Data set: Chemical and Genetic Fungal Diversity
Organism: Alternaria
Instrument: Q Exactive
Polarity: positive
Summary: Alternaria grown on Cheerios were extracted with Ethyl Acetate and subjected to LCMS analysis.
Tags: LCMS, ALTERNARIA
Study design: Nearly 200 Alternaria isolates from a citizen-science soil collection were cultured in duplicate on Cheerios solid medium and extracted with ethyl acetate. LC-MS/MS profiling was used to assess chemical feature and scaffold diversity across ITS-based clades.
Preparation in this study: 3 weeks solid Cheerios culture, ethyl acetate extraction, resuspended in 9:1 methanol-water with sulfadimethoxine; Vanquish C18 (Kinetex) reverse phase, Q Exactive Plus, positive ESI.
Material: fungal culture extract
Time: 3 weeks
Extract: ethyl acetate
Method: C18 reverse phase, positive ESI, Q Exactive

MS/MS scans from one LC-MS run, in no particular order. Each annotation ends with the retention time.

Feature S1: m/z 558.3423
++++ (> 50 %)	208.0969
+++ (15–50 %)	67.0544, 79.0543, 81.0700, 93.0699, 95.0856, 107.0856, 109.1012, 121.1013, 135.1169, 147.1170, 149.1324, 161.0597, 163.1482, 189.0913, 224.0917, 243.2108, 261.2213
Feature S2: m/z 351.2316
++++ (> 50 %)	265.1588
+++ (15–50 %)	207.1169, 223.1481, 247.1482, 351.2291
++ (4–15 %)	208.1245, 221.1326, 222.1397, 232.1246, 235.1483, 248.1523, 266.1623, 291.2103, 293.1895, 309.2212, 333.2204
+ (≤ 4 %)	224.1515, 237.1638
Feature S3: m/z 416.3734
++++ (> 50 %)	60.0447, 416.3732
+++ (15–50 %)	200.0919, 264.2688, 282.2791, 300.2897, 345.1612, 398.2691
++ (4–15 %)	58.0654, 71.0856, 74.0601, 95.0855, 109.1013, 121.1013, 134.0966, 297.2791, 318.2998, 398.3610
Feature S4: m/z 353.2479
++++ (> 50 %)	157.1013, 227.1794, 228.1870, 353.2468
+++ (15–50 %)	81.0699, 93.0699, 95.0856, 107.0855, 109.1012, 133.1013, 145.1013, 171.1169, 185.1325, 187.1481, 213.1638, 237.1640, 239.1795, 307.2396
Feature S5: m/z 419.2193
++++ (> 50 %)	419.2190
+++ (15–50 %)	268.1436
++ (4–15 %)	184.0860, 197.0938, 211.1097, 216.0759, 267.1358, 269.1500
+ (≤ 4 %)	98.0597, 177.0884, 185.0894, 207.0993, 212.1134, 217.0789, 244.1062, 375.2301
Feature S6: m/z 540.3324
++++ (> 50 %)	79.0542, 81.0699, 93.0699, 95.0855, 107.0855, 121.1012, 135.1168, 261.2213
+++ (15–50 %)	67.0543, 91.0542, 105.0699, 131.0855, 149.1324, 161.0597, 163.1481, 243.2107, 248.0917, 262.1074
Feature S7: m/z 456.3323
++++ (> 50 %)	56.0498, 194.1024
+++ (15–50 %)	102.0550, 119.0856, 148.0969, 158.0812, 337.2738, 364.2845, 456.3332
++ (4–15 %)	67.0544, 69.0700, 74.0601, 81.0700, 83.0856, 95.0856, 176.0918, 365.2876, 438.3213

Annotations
S1 (558.3423): Likely formula C32H47NO7 ([M+H]+, ion C32H48NO7+). RT 6.7 min.
Fragment ions: 67.0544 C5H7+; 79.0543 C6H7+; 81.0700 C6H9+; 93.0699 C7H9+; 95.0856 C7H11+; 107.0856 C8H11+; 109.1012 C8H13+; 121.1013 C9H13+; 135.1169 C10H15+; 147.1170 C11H15+; 149.1324 C11H17+; 161.0597 C10H9O2+; 163.1482 C12H19+; 189.0913 C12H13O2+; 208.0969 C11H14NO3+; 224.0917 C11H14NO4+; 243.2108 C18H27+; 261.2213 C18H29O+
S2 (351.2316): Composition C24H31O2+; not identified further. RT 6.5 min.
Fragment ions: 207.1169 C16H15+; 208.1245 C16H16+•; 221.1326 C17H17+; 223.1481 C17H19+; 235.1483 C18H19+; 247.1482 C19H19+; 265.1588 C19H21O+ (C5H10O lost); 291.2103 C22H27+ (C2H4O2 lost); 293.1895 C21H25O+ (C3H6O lost); 309.2212 C22H29O+ (C2H2O lost); 333.2204 C24H29O+ (H2O lost); 351.2291 precursor
S3 (416.3734): Composition C24H50NO4+; not identified further. RT 7.2 min.
Fragment ions: 58.0654 C3H8N+; 60.0447 C2H6NO+; 71.0856 C5H11+; 74.0601 C3H8NO+; 95.0855 C7H11+; 109.1013 C8H13+; 121.1013 C9H13+; 134.0966 C9H12N+; 282.2791 C18H36NO+; 297.2791 C19H37O2+; 300.2897 C18H38NO2+; 318.2998 C18H40NO3+ (C6H10O lost); 416.3732 precursor
S4 (353.2479): Composition C24H33O2+; not identified further. RT 6.7 min.
Fragment ions: 81.0699 C6H9+; 93.0699 C7H9+; 95.0856 C7H11+; 107.0855 C8H11+; 109.1012 C8H13+; 133.1013 C10H13+; 145.1013 C11H13+; 157.1013 C12H13+; 171.1169 C13H15+; 185.1325 C14H17+; 187.1481 C14H19+; 213.1638 C16H21+; 227.1794 C17H23+; 228.1870 C17H24+•; 237.1640 C18H21+; 239.1795 C18H23+; 353.2468 precursor
S5 (419.2193): Composition C25H32NaO4+; not identified further. Another ion of the same compound would help confirm this. RT 6.3 min.
Fragment ions: 184.0860 C11H13NaO+•; 197.0938 C12H14NaO+; 211.1097 C13H16NaO+; 216.0759 C11H13NaO3+•; 267.1358 C16H20NaO2+; 268.1436 C16H21NaO2+•; 375.2301 C24H32NaO2+ (CO2 lost); 419.2190 precursor
S6 (540.3324): Composition C32H46NO6+; not identified further. Another ion of the same compound would help confirm this. RT 6.7 min.
Fragment ions: 67.0543 C5H7+; 79.0542 C6H7+; 81.0699 C6H9+; 91.0542 C7H7+; 93.0699 C7H9+; 95.0855 C7H11+; 105.0699 C8H9+; 107.0855 C8H11+; 121.1012 C9H13+; 131.0855 C10H11+; 135.1168 C10H15+; 149.1324 C11H17+; 161.0597 C10H9O2+; 163.1481 C12H19+; 243.2107 C18H27+; 248.0917 C13H14NO4+; 261.2213 C18H29O+; 262.1074 C14H16NO4+
S7 (456.3323): Likely formula C25H45NO6 ([M+H]+, ion C25H46NO6+). RT 6.4 min.
Fragment ions: 56.0498 C3H6N+; 67.0544 C5H7+; 69.0700 C5H9+; 74.0601 C3H8NO+; 81.0700 C6H9+; 83.0856 C6H11+; 95.0856 C7H11+; 102.0550 C4H8NO2+; 119.0856 C9H11+; 148.0969 C6H14NO3+; 158.0812 C7H12NO3+; 176.0918 C7H14NO4+; 194.1024 C7H16NO5+; 337.2738 C21H37O3+; 364.2845 C22H38NO3+ (C3H8O3 lost); 438.3213 C25H44NO5+ (H2O lost); 456.3332 precursor
